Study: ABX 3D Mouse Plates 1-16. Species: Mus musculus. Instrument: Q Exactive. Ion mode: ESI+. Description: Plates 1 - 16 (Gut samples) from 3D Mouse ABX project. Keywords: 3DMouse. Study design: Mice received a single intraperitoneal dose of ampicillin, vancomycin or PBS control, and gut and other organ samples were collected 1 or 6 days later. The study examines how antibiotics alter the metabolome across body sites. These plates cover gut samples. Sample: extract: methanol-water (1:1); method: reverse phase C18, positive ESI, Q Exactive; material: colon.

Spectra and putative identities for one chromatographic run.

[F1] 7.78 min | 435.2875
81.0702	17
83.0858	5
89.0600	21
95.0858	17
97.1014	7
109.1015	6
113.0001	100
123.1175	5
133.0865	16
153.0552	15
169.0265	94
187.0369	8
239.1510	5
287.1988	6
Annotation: Ion C22H44O6P+, likely [M+H]+ of C22H43O6P; structure open.
Peak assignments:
187.0369 C4H12O6P+
169.0265 C4H10O5P+
153.0552 C8H9O3+
123.1175 C9H15+
113.0001 CH6O4P+
109.1015 C8H13+
97.1014 C7H13+
95.0858 C7H11+
83.0858 C6H11+
81.0702 C6H9+
Ranked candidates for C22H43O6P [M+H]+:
CCCCCCCCC=CCCCCCCC=COCC(O)COP(=O)(O)OC (in silico) (0.15)
something else (0.85)

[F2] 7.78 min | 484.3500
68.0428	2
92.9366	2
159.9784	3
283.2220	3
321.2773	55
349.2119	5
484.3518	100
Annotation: Unassigned.

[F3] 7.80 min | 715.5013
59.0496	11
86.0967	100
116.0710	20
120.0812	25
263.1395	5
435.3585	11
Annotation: Ion C40H67N4O7+, likely [M+H]+ of C40H66N4O7; structure open. Class: Polypeptides.
Peak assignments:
435.3585 C26H47N2O3+
263.1395 C14H19N2O3+
120.0812 C8H10N+
116.0710 C5H10NO2+
86.0967 C5H12N+
59.0496 C3H7O+

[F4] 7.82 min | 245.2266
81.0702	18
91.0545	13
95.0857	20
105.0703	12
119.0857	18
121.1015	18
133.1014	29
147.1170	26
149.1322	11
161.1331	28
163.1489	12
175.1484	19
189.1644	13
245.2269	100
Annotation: Ion formula C18H29+; adduct and structure open.
Peak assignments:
245.2269 C18H29+ precursor
189.1644 C14H21+ loss of C4H8
175.1484 C13H19+ loss of C5H10
163.1489 C12H19+ loss of C6H10
161.1331 C12H17+ loss of C6H12
149.1322 C11H17+ loss of C7H12
147.1170 C11H15+ loss of C7H14
133.1014 C10H13+ loss of C8H16
121.1015 C9H13+ loss of C9H16
119.0857 C9H11+ loss of C9H18
105.0703 C8H9+ loss of C10H20
95.0857 C7H11+ loss of C11H18
91.0545 C7H7+ loss of C11H22
81.0702 C6H9+ loss of C12H20

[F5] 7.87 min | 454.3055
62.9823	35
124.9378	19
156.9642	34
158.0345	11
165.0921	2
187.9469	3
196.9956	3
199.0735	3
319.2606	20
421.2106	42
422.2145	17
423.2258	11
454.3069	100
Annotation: Not annotated.

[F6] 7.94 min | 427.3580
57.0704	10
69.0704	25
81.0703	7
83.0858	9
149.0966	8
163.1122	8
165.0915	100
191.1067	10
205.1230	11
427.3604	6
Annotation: Ion formula C29H47O2+; adduct and structure open.
Peak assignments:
427.3604 C29H47O2+ precursor
205.1230 C13H17O2+
191.1067 C12H15O2+
165.0915 C10H13O2+
163.1122 C11H15O+
149.0966 C10H13O+
83.0858 C6H11+
81.0703 C6H9+
69.0704 C5H9+
57.0704 C4H9+

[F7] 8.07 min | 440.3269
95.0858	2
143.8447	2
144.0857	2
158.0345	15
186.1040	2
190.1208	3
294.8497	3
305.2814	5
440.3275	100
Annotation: Unassigned.

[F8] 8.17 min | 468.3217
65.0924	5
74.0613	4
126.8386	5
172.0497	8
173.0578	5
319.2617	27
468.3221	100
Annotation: No confident match or formula.

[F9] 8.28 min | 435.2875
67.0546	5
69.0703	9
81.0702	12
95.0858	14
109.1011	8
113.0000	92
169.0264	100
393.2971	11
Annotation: Ion C22H44O6P+, likely [M+H]+ of C22H43O6P; structure open.
Peak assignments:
169.0264 C4H10O5P+
113.0000 CH6O4P+
109.1011 C8H13+
95.0858 C7H11+
81.0702 C6H9+
69.0703 C5H9+
67.0546 C5H7+
Ranked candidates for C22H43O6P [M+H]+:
CCCCCCCCC=CCCCCCCC=COCC(O)COP(=O)(O)OC (in silico) (0.15)
something else (0.85)

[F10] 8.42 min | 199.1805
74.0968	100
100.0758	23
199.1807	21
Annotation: Ion C11H23N2O+, likely [M+H]+ of C11H22N2O; structure open.
Peak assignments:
199.1807 C11H23N2O+ precursor
100.0758 C5H10NO+ loss of C6H13N
74.0968 C4H12N+ loss of C7H11NO
Ranked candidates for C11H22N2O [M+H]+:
3-cyclohexyl-1,1-diethylurea, CCN(CC)C(=O)NC1CCCCC1 (0.20)
something else (0.80)

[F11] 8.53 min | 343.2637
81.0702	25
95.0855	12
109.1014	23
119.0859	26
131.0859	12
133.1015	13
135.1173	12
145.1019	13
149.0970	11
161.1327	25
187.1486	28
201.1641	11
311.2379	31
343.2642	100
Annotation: Ion formula C23H35O2+; adduct and structure open.
Peak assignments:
343.2642 C23H35O2+ precursor
311.2379 C22H31O+ loss of CH4O
201.1641 C15H21+ loss of C8H14O2
187.1486 C14H19+ loss of C9H16O2
161.1327 C12H17+ loss of C11H18O2
149.0970 C10H13O+ loss of C13H22O
145.1019 C11H13+ loss of C12H22O2
135.1173 C10H15+
133.1015 C10H13+
131.0859 C10H11+
119.0859 C9H11+
109.1014 C8H13+
95.0855 C7H11+
81.0702 C6H9+

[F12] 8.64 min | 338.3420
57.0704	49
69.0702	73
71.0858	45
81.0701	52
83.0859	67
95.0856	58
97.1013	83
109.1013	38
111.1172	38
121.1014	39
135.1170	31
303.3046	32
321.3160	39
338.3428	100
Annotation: Lipid FA 22:1 amide (C22H43NO, [M+H]+), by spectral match.
Peak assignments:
338.3428 C22H44NO+ precursor
321.3160 C22H41O+ loss of NH3
303.3046 C22H39+ loss of H2O + NH3
135.1170 C10H15+
121.1014 C9H13+
111.1172 C8H15+
109.1013 C8H13+
97.1013 C7H13+
95.0856 C7H11+
83.0859 C6H11+
81.0701 C6H9+
71.0858 C5H11+
69.0702 C5H9+
57.0704 C4H9+

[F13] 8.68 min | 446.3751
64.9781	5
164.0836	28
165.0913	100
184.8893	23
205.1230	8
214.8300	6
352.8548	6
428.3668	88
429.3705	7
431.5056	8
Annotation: No annotation.

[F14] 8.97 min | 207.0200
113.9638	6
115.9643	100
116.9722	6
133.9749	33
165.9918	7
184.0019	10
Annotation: No annotation.

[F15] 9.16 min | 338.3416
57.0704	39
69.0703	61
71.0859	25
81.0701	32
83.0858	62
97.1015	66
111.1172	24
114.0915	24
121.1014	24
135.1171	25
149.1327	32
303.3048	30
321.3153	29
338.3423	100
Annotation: [M+H]+ of FA 22:1 amide, C22H43NO; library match, given at the level the spectrum supports. Double-bond position and branching are not determined.
Peak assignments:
338.3423 C22H44NO+ precursor
321.3153 C22H41O+ loss of NH3
303.3048 C22H39+ loss of H2O + NH3
149.1327 C11H17+ loss of C11H27NO
135.1171 C10H15+
121.1014 C9H13+
114.0915 C6H12NO+
111.1172 C8H15+
97.1015 C7H13+
83.0858 C6H11+
81.0701 C6H9+
71.0859 C5H11+
69.0703 C5H9+
57.0704 C4H9+

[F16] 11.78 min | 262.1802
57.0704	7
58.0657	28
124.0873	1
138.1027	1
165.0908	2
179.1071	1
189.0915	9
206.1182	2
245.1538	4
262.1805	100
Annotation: Ion formula C16H24NO2+; adduct and structure open.
Peak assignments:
262.1805 C16H24NO2+ precursor
245.1538 C16H21O2+ loss of NH3
206.1182 C12H16NO2+ loss of C4H8
189.0915 C12H13O2+ loss of C4H11N
179.1071 C11H15O2+ loss of C5H9N
165.0908 C10H13O2+ loss of C6H11N
58.0657 C3H8N+
57.0704 C4H9+

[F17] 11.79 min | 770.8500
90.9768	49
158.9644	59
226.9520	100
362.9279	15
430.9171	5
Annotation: No confident match or formula.

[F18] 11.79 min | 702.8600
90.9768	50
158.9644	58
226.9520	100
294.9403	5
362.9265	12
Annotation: Unassigned.

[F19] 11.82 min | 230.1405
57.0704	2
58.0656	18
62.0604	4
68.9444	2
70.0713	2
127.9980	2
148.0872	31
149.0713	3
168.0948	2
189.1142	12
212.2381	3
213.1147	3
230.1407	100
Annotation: Ion formula C12H16N5+; adduct and structure open.
Peak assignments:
230.1407 C12H16N5+ precursor
213.1147 C12H13N4+ loss of NH3
189.1142 C10H13N4+ loss of C2H3N
148.0872 C8H10N3+ loss of C4H6N2
58.0656 C3H8N+ loss of C9H8N4
57.0704 C4H9+ loss of C8H7N5
